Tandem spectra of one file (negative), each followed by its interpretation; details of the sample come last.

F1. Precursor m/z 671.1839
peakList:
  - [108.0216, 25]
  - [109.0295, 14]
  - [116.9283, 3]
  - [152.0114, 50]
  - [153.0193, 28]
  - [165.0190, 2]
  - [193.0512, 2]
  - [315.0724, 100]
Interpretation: Peaks explained: 315.0724 C13H15O9-, 153.0193 C7H5O4-. Tentative composition C29H35O18-. Collision energy 27.5.

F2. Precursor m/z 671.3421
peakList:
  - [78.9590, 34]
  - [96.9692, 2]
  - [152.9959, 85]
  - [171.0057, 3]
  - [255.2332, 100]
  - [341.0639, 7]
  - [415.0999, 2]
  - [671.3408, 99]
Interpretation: Not annotated. Collision energy 27.5.

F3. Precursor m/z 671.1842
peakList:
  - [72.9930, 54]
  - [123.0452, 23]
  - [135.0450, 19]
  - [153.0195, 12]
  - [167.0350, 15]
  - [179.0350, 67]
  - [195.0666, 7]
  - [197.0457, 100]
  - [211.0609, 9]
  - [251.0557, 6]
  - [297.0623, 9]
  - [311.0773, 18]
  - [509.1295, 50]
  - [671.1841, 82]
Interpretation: C29H35O18-; most likely C29H36O18 as [M-H]-. No structure assigned. Collision energy 27.5.

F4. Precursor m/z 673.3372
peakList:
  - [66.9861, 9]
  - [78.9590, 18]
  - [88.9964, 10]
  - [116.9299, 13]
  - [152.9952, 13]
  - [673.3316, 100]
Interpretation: Unassigned. Collision energy 27.5.

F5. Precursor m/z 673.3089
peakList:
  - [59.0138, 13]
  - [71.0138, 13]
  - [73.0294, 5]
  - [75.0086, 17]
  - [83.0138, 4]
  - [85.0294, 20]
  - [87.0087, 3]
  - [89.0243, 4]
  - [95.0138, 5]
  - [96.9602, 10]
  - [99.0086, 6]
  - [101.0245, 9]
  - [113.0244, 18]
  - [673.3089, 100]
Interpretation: Fragments: 113.0244 C5H5O3-, 85.0294 C4H5O2-, 75.0086 C2H3O3-. C32H49O15-; most likely C32H50O15 as [M-H]-. No structure assigned. Collision energy 27.5.

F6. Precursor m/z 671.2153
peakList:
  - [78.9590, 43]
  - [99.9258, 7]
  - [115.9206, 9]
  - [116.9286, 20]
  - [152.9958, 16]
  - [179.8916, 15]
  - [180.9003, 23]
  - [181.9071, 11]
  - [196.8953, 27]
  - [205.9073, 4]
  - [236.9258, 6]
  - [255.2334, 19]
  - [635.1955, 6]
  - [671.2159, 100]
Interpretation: Unassigned. Collision energy 27.5.

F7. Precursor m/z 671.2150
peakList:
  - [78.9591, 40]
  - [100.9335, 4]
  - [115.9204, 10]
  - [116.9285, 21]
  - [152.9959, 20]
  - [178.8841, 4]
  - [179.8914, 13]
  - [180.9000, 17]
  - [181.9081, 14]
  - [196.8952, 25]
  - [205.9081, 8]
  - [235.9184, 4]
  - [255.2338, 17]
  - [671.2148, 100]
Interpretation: Unknown. Collision energy 27.5.

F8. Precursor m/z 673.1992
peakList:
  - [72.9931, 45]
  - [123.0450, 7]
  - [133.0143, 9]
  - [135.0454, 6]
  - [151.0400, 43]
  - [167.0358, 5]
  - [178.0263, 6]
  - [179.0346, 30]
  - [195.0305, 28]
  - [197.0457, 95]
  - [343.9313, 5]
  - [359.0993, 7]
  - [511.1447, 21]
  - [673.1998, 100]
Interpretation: Peaks explained: 197.0457 C9H9O5-, 151.0400 C8H7O3-, 72.9931 C2HO3-. C29H37O18-; most likely C29H38O18 as [M-H]-. No structure assigned. Collision energy 27.5.

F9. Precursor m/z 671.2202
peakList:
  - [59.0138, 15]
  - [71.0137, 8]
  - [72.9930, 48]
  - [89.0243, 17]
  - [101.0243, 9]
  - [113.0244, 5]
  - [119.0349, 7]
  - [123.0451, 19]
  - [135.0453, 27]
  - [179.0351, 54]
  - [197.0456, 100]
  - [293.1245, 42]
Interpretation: Main product ions: 197.0456 C9H9O5-, 179.0351 C9H7O4-. Tentative composition C30H39O17-. Collision energy 27.5.

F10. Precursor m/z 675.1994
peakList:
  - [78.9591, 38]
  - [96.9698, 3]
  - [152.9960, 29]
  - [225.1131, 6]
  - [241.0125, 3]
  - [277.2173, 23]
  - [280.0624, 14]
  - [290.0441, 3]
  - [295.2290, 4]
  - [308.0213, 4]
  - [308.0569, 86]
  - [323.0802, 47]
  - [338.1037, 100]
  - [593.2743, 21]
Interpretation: No annotation. Collision energy 27.5.

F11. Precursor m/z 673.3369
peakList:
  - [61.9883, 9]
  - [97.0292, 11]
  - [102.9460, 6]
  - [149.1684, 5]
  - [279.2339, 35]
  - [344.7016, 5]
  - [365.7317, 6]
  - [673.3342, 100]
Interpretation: Unknown. Collision energy 27.5.

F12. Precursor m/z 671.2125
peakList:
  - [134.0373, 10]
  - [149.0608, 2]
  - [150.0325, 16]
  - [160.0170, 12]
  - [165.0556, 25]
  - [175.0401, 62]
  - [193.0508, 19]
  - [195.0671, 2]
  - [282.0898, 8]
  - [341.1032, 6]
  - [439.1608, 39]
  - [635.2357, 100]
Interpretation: No annotation. Collision energy 27.5.

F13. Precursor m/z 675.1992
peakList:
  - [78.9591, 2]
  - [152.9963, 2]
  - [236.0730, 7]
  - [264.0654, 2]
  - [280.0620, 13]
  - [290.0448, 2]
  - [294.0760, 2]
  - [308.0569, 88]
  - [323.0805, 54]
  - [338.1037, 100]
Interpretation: Not annotated. Collision energy 27.5.

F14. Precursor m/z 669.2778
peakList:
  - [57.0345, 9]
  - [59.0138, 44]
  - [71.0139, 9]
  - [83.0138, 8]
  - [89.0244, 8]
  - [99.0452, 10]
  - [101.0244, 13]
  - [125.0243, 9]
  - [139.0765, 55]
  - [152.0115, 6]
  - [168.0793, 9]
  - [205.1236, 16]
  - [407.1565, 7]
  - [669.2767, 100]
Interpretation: Assigned ions: 205.1236 C13H17O2-, 139.0765 C8H11O2-, 101.0244 C4H5O3-, 59.0138 C2H3O2-. C32H45O15-; most likely C32H46O15 as [M-H]-. No structure assigned. Collision energy 27.5.

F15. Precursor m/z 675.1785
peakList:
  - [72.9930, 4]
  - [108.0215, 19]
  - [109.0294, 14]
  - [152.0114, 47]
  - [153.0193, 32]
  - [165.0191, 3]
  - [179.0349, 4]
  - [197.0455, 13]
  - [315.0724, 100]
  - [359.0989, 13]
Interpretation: Tentative composition C28H35O19-. Collision energy 27.5.

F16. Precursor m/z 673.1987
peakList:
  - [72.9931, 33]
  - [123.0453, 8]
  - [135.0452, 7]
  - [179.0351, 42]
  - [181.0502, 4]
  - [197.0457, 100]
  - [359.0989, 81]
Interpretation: Tentative composition C29H37O18-. Collision energy 27.5.

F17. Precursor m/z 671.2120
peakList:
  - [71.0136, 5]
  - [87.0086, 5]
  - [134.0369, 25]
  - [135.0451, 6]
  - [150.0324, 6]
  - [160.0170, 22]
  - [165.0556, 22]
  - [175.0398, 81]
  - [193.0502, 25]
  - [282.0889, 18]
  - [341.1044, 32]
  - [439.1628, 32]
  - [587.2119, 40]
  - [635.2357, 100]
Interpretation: No annotation. Collision energy 27.5.

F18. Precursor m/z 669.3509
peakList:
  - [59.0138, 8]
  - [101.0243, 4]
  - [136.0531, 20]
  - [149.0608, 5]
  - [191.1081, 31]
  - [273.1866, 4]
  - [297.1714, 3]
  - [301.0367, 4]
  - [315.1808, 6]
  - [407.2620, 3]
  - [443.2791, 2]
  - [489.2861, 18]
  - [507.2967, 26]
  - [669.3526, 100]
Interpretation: Assigned ions: 507.2967 C28H43O8-, 489.2861 C28H41O7-, 315.1808 C16H27O6-, 191.1081 C12H15O2-, 149.0608 C9H9O2-, 59.0138 C2H3O2-. C34H53O13-; most likely C34H54O13 as [M-H]-. No structure assigned. Collision energy 27.5.

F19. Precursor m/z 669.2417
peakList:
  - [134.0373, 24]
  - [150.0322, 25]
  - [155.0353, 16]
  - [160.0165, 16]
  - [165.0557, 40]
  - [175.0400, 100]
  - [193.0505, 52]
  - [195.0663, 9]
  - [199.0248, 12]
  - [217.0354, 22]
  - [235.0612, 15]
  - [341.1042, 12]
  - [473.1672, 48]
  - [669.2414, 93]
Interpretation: Main product ions: 473.1672 C21H29O12-, 193.0505 C10H9O4-, 175.0400 C10H7O3-, 165.0557 C9H9O3-. C31H41O16-; most likely C31H42O16 as [M-H]-. No structure assigned. Collision energy 27.5.

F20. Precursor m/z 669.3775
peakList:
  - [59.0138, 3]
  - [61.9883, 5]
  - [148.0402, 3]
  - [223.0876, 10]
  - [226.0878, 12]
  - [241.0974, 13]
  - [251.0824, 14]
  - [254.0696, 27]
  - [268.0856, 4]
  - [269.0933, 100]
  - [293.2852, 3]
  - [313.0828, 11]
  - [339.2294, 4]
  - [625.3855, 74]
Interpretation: Unassigned. Collision energy 27.5.

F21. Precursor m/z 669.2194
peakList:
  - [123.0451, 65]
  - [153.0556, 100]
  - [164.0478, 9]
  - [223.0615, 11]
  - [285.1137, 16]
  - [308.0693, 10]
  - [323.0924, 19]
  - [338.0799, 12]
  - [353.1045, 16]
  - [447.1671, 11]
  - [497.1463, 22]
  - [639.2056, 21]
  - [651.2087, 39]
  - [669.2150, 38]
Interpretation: Fragments: 651.2087 C34H35O13-, 497.1463 C26H25O10-, 353.1045 C20H17O6-, 323.0924 C19H15O5-, 153.0556 C8H9O3-, 123.0451 C7H7O2-. Tentative composition C34H37O14-. Collision energy 27.5.

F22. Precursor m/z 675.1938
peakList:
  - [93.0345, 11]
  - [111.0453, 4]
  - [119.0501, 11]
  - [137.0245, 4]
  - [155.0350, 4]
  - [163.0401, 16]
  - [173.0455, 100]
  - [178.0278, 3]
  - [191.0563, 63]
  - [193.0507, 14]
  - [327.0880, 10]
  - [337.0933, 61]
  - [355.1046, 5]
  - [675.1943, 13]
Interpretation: Assigned ions: 337.0933 C16H17O8-, 191.0563 C7H11O6-, 173.0455 C7H9O5-. Ion formula C32H35O16-; adduct and structure open. Collision energy 27.5.

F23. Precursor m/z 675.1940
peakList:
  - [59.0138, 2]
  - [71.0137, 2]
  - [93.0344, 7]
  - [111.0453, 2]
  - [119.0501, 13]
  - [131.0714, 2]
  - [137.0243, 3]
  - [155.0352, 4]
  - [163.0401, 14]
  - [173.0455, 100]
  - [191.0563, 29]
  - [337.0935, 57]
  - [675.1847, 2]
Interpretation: Assigned ions: 337.0935 C16H17O8-, 173.0455 C7H9O5-. Ion formula C32H35O16-; adduct and structure open. Collision energy 27.5.

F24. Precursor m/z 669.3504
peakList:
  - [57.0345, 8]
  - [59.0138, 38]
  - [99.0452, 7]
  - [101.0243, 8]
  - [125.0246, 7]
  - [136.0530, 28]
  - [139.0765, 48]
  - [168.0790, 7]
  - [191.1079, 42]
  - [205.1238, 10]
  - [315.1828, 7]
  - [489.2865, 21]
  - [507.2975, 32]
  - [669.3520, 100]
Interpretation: Main product ions: 507.2975 C28H43O8-, 191.1079 C12H15O2-, 139.0765 C8H11O2-, 59.0138 C2H3O2-. C34H53O13-; most likely C34H54O13 as [M-H]-. No structure assigned. Collision energy 27.5.

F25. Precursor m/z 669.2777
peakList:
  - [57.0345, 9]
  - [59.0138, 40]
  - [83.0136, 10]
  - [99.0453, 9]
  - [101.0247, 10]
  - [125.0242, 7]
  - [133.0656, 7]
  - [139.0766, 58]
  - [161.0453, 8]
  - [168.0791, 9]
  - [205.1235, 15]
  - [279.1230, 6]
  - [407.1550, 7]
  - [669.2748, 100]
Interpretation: Fragments: 139.0766 C8H11O2-, 59.0138 C2H3O2-. C32H45O15-; most likely C32H46O15 as [M-H]-. No structure assigned. Collision energy 27.5.

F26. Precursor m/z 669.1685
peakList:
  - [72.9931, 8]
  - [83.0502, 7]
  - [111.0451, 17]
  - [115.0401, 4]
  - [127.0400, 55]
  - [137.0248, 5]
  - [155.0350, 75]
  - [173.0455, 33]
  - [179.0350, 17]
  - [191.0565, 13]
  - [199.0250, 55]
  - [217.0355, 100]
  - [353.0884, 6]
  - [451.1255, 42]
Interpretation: Fragments: 451.1255 C21H23O11-, 217.0355 C8H9O7-, 199.0250 C8H7O6-, 173.0455 C7H9O5-, 155.0350 C7H7O4-, 127.0400 C6H7O3-. Ion formula C29H33O18-; adduct and structure open. Class: Organooxygen compounds. Collision energy 27.5.

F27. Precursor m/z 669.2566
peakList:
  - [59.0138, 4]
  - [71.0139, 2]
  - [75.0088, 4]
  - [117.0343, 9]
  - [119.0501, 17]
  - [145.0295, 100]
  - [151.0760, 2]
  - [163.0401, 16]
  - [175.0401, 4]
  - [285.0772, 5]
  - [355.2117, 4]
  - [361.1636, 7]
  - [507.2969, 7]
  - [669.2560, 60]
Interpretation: C35H41O13-; most likely C35H42O13 as [M-H]-. No structure assigned. Collision energy 27.5.

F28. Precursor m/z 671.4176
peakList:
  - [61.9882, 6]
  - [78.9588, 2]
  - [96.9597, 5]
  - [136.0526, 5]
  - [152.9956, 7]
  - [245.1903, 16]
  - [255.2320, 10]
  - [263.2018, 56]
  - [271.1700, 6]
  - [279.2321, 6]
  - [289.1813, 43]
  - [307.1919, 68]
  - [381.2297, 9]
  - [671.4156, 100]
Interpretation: No confident match or formula. Collision energy 27.5.

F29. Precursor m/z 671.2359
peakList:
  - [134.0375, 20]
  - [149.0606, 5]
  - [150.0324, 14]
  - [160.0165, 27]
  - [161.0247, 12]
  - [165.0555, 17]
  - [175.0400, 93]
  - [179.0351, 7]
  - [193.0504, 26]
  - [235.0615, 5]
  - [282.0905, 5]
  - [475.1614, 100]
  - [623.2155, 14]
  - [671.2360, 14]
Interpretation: C34H39O14-; most likely C34H40O14 as [M-H]-. No structure assigned. Collision energy 27.5.

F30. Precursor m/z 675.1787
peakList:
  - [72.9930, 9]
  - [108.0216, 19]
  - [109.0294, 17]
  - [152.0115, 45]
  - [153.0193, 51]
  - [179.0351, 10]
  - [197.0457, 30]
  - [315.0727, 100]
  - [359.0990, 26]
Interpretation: Main product ions: 315.0727 C13H15O9-, 197.0457 C9H9O5-, 153.0193 C7H5O4-. Tentative composition C28H35O19-. Collision energy 27.5.

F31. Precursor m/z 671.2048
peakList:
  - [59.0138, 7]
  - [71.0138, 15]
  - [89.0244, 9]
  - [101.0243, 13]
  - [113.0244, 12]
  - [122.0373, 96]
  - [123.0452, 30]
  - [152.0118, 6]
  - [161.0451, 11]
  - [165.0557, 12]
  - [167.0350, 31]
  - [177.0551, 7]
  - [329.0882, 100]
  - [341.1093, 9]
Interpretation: Assigned ions: 329.0882 C14H17O9-, 167.0350 C8H7O4-, 165.0557 C9H9O3-, 123.0452 C7H7O2-, 101.0243 C4H5O3-, 71.0138 C3H3O2-. Level 4: C26H39O20-. Collision energy 27.5.

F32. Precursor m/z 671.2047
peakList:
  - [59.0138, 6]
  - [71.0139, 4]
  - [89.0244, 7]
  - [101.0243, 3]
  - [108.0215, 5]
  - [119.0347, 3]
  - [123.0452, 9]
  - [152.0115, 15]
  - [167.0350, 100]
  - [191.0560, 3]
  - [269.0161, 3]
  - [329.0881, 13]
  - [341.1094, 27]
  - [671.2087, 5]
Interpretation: Fragments: 341.1094 C12H21O11-, 329.0881 C14H17O9-, 167.0350 C8H7O4-, 123.0452 C7H7O2-, 89.0244 C3H5O3-, 59.0138 C2H3O2-. The ion is best explained as C26H39O20-. Collision energy 27.5.

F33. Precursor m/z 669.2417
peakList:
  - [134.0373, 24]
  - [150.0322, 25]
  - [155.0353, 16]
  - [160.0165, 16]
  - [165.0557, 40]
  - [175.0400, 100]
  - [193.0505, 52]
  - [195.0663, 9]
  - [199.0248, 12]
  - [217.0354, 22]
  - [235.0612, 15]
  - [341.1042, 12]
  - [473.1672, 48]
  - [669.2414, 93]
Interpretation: Fragment formulas: 473.1672 C21H29O12-, 193.0505 C10H9O4-, 175.0400 C10H7O3-, 165.0557 C9H9O3-. C31H41O16-; most likely C31H42O16 as [M-H]-. No structure assigned. Collision energy 27.5.

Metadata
Species named by the depositors: Coptis chinensis
Acquired on: Q Exactive
Project: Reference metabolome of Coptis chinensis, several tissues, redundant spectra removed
